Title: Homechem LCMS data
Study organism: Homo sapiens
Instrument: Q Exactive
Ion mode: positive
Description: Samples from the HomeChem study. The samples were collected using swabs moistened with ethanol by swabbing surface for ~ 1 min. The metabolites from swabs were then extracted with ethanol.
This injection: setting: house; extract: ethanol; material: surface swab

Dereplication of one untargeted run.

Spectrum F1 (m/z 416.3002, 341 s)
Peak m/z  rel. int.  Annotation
91.0542  3
93.0698  3
107.0491  2
109.0647  2
117.0908  1
119.0853  2
121.0645  35  C8H9O+
121.1011  2
133.0648  3
147.0805  4
149.0959  100  C10H13O+
165.0907  1
189.1270  3
191.1428  2
207.1379  10  C13H19O2+
399.2744  2
Call: Ion formula probably C22H42NO6+.

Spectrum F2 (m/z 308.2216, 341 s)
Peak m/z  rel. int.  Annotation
79.0543  6  C6H7+
80.0495  6  C5H6N+
81.0698  4
83.0855  2
93.0697  2
97.1011  8  C7H13+
99.0803  10  C6H11O+
107.0855  11  C8H11+
109.1011  4  C8H13+
111.0801  1
117.0696  2
125.0961  12
135.0802  6  C9H11O+
138.1275  7  C9H16N+
150.1276  1
153.0910  3
164.1068  57  C10H14NO+
171.1012  2
174.1291  1
176.1432  3
189.1119  5
192.1380  100  C12H18NO+
210.1488  2
244.2061  2
262.2161  9  C17H28NO+
272.2014  3
290.2110  70  C18H28NO2+
308.2216  18  C18H30NO3+ (precursor)
Call: C18H30NO3+; most likely C18H29NO3 as [M+H]+. No structure assigned.
Possible structures for C18H29NO3 [M+H]+ (probability): CCCCCc1ccc(C(=O)CCCCCCCC(=O)O)[nH]1 (in silico) 19%; something else 81%

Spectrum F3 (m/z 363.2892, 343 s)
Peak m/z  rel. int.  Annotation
81.0700  22  C6H9+
93.0698  36  C7H9+
95.0853  37  C7H11+
99.0439  28  C5H7O2+
105.0698  21  C8H9+
107.0853  37  C8H11+
109.0647  21  C7H9O+
109.1010  30  C8H13+
111.0802  18  C7H11O+
119.0854  33  C9H11+
121.1009  48  C9H13+
123.0802  15  C8H11O+
125.0595  24  C7H9O2+
127.1116  18  C8H15O+
133.1009  29  C10H13+
135.1168  29  C10H15+
145.1009  16  C11H13+
147.1165  31  C11H15+
149.0959  20  C10H13O+
149.1322  17  C11H17+
159.1167  18  C12H15+
161.1322  17  C12H17+
173.1320  19  C13H17+
175.1120  20  C12H15O+
175.1482  26  C13H19+
193.1216  22  C12H17O2+
209.1168  100  C12H17O3+
345.2418  15
Call: Ion C23H39O3+; neutral C23H38O3, RDBE 5; structure open.

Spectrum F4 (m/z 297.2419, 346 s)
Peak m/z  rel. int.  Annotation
79.0543  25  C6H7+
81.0699  74  C6H9+
83.0855  30  C6H11+
85.0647  20  C5H9O+
85.1012  29  C6H13+
93.0697  45  C7H9+
95.0488  16  C6H7O+
95.0854  100  C7H11+
97.0648  15  C6H9O+
97.1013  30  C7H13+
105.0698  17  C8H9+
107.0854  37  C8H11+
109.1011  56  C8H13+
119.0852  17  C9H11+
121.1009  43  C9H13+
125.0960  18
133.1007  23  C10H13+
135.0801  24  C9H11O+
135.1169  25  C10H15+
147.1166  18  C11H15+
159.1167  16  C12H15+
161.1323  17  C12H17+
169.1589  22  C11H21O+
215.1793  16  C16H23+
233.1904  24  C16H25O+
251.2006  58  C16H27O2+
261.2212  16  C18H29O+
279.2318  33  C18H31O2+
Call: The ion is C18H33O3+.

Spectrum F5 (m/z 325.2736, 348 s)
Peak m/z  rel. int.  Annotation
79.0542  16  C6H7+
81.0699  77  C6H9+
83.0855  25  C6H11+
85.0648  12  C5H9O+
91.0540  9  C7H7+
93.0697  28  C7H9+
95.0854  100  C7H11+
97.0646  13  C6H9O+
97.1010  20  C7H13+
99.0802  8  C6H11O+
105.0698  10  C8H9+
107.0852  23  C8H11+
109.1011  59  C8H13+
111.0803  10  C7H11O+
119.0852  14  C9H11+
121.1008  33  C9H13+
123.0800  11  C8H11O+
123.1168  19  C9H15+
133.1006  9  C10H13+
135.1164  35  C10H15+
145.1017  8
147.1167  10  C11H15+
149.1322  13  C11H17+
163.1477  9  C12H19+
279.1949  8
289.2524  30  C20H33O+
307.2628  78  C20H35O2+
325.2753  16  C20H37O3+ (precursor)
Call: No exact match. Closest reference: FA 20:2 ([M+H]+ 309.2788), shifted by +15.9949 (+O). Formula C20H36O3, [M+H]+. Reads as an extra oxygen (hydroxylated or oxidized form). The scaffold is a hypothesis.

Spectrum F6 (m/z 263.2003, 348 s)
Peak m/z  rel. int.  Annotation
79.0542  17  C6H7+
81.0699  65  C6H9+
83.0854  17  C6H11+
91.0540  20  C7H7+
93.0696  44  C7H9+
95.0490  35  C6H7O+
95.0853  65  C7H11+
105.0698  28  C8H9+
107.0855  45  C8H11+
109.0646  73  C7H9O+
109.1009  33  C8H13+
111.0801  25  C7H11O+
111.1165  19  C8H15+
119.0855  24  C9H11+
121.0645  14  C8H9O+
121.1010  37  C9H13+
123.1166  13  C9H15+
133.0647  42  C9H9O+
133.1011  25  C10H13+
135.1164  18  C10H15+
137.1322  18  C10H17+
147.1165  14  C11H15+
149.1320  17  C11H17+
151.0750  13  C9H11O2+
165.0908  100  C10H13O2+
177.1638  25  C13H21+
245.1882  13
263.2000  51  C17H27O2+ (precursor)
Call: The ion is C17H27O2+.

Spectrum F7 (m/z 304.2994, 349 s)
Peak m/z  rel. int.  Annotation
91.0541  70  C7H7+
212.2369  40  C14H30N+
304.2994  100  C21H38N+ (precursor)
Call: Benzododecinium, CCCCCCCCCCCC[N+](C)(C)Cc1ccccc1 or a close isomer (C21H38N, [M]+). Likely class: Benzene and substituted derivatives.
Possible structures for C21H38N [M]+ (probability): Benzododecinium, CCCCCCCCCCCC[N+](C)(C)Cc1ccccc1 97%; something else 3%

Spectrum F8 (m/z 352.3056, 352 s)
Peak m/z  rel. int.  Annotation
85.1011  15  C6H13+
89.0596  100
95.0856  6  C7H11+
107.0701  4
127.0416  4
129.9842  4
133.0858  38
151.0952  6
177.1123  9
195.1222  47  C8H19O5+
253.9668  5
310.8108  4
335.2793  21  C18H39O5+
336.8113  4
Call: C18H42NO5+; most likely C18H38O5 as [M+NH4]+. No structure assigned. Likely class: Organooxygen compounds.
Possible structures for C18H38O5 [M+NH4]+ (probability): 2-[2-[2-(2-decoxyethoxy)ethoxy]ethoxy]ethanol, CCCCCCCCCCOCCOCCOCCOCCO 37%; 2-[2-[2-[2-(8-methylnonoxy)ethoxy]ethoxy]ethoxy]ethanol, CC(C)CCCCCCCOCCOCCOCCOCCO 5%; something else 58%
